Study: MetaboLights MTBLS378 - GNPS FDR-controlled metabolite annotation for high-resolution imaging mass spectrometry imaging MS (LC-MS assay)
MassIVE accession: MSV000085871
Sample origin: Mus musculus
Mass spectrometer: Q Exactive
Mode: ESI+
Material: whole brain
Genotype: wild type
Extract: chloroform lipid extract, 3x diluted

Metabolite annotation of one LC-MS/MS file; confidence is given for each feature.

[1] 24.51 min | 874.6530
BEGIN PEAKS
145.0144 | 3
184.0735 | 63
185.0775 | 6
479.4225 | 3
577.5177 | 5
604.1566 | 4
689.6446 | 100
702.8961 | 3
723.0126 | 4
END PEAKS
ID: PS 42:1, C48H92NO10P, [M+H]+; phosphatidylserine by its class-specific fragments.
Peak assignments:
  577.5177 C37H69O4+
  689.6446 C45H85O4+

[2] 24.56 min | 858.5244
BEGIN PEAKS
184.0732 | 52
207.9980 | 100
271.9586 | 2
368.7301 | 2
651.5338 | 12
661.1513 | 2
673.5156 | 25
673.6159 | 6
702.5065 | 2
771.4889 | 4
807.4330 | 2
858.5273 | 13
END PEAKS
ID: C46H78NNaO10P+; most likely C46H78NO10P as [M+Na]+. No structure assigned. Likely class: Glycerophospholipids.
Peak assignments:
  207.9980 C3H8NNaO6P+
  858.5273 precursor

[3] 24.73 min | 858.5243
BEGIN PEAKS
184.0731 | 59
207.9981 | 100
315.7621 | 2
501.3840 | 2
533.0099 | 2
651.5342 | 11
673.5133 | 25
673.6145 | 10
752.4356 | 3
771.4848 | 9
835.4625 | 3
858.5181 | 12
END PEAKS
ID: C46H78NNaO10P+; most likely C46H78NO10P as [M+Na]+. No structure assigned. Likely class: Glycerophospholipids.
Peak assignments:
  207.9981 C3H8NNaO6P+
  651.5342 C43H71O4+
  858.5181 precursor

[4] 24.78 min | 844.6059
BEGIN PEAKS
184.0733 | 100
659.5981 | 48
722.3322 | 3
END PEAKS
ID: phosphatidylserine; PS 40:2; C46H86NO10P; [M+H]+.
Peak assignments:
  659.5981 C43H79O4+

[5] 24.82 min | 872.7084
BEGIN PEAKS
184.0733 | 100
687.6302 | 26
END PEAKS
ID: phosphatidylcholine; PC 42:1; C50H98NO8P; [M+H]+.
